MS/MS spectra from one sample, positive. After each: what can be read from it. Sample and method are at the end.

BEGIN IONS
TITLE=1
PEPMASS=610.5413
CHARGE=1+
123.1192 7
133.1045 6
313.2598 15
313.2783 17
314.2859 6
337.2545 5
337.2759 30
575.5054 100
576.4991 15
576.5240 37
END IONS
DG 16:0_18:2, C37H68O5, [M+NH4]+; diacylglycerol by its class-specific fragments. Chain lengths come from the fragments; sn-positions and double-bond positions are open. Retention time: 5.2 min. Energy setting: 20.
Peak assignments: 576.4991 = C36H66NO4+ | 575.5054 = C37H67O4+ | 337.2759 = C21H37O3+ | 314.2859 = C22H36N+

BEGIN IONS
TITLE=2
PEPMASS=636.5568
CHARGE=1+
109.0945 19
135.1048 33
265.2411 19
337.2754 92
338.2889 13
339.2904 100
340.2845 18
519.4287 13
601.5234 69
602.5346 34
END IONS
Ion formula C39H74NO5+; adduct and structure open. Class: Glycerolipids. Confidence 0.95. Retention time: 5.2 min. Energy setting: 20.
Peak assignments: 601.5234 = C39H69O4+ | 340.2845 = C20H38NO3+ | 339.2904 = C21H39O3+ | 337.2754 = C21H37O3+

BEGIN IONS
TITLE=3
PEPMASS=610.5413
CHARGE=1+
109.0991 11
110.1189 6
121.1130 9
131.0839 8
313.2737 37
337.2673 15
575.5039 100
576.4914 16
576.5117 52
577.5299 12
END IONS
Ion formula probably C37H72NO5+. Retention time: 5.2 min. Energy setting: 20.
Peak assignments: 575.5039 = C37H67O4+ | 313.2737 = C19H37O3+ | 131.0839 = C10H11+

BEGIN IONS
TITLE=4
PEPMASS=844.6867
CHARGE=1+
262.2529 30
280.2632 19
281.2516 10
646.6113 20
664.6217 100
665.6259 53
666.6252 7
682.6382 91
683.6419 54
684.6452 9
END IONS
Likely formula C48H93NO10 ([M+H]+, ion C48H94NO10+). Class: Sphingolipids. Confidence 0.96. Retention time: 5.3 min. Energy setting: 20.
Peak assignments: 682.6382 = C42H84NO5+ | 666.6252 = C45H80NO2+ | 665.6259 = C46H81O2+ | 664.6217 = C42H82NO4+ | 646.6113 = C42H80NO3+ | 280.2632 = C18H34NO+ | 262.2529 = C18H32N+

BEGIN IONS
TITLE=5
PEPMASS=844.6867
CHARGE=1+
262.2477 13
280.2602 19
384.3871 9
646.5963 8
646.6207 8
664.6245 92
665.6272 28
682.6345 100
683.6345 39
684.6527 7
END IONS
Likely formula C48H93NO10 ([M+H]+, ion C48H94NO10+). Class: Sphingolipids. Confidence 0.94. Retention time: 5.3 min. Energy setting: 20.
Peak assignments: 684.6527 = C42H86NO5+ | 683.6345 = C46H83O3+ | 682.6345 = C42H84NO5+ | 664.6245 = C42H82NO4+ | 646.6207 = C42H80NO3+ | 646.5963 = C38H80NO6+ | 384.3871 = C24H50NO2+

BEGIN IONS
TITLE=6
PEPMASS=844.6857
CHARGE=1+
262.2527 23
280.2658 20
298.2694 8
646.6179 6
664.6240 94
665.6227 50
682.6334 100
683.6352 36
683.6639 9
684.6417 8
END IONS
Likely formula C48H93NO10 ([M+H]+, ion C48H94NO10+). Class: Sphingolipids. Confidence 0.97. Retention time: 5.3 min. Energy setting: 20.
Peak assignments: 683.6639 = C47H87O2+ | 682.6334 = C42H84NO5+ | 665.6227 = C46H81O2+ | 664.6240 = C42H82NO4+ | 646.6179 = C42H80NO3+ | 280.2658 = C18H34NO+ | 262.2527 = C18H32N+

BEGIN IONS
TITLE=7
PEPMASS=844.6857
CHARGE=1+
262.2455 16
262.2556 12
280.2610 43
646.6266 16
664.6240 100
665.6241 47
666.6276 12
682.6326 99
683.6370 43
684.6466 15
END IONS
Likely formula C48H93NO10 ([M+H]+, ion C48H94NO10+). Class: Sphingolipids. Confidence 0.96. Retention time: 5.3 min. Energy setting: 20.
Peak assignments: 684.6466 = C42H86NO5+ | 682.6326 = C42H84NO5+ | 665.6241 = C46H81O2+ | 664.6240 = C42H82NO4+ | 646.6266 = C46H80N+ | 280.2610 = C18H34NO+ | 262.2556 = C18H32N+

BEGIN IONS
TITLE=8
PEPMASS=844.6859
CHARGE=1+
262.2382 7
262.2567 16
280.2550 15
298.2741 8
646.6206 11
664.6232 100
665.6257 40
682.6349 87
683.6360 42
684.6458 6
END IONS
Likely formula C48H93NO10 ([M+H]+, ion C48H94NO10+). Class: Sphingolipids. Confidence 0.94. Retention time: 5.3 min. Energy setting: 20.
Peak assignments: 684.6458 = C42H86NO5+ | 682.6349 = C42H84NO5+ | 664.6232 = C42H82NO4+ | 646.6206 = C42H80NO3+ | 298.2741 = C18H36NO2+ | 262.2382 = C14H32NO3+

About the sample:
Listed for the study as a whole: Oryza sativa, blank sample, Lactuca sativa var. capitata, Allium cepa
Instrument: Waters Xevo G2 Q-Tof
Sample: tissue: leaf, stem; cultivar: Early income; growth med: soil (Bonsol II, promix and vermiculite)
Project: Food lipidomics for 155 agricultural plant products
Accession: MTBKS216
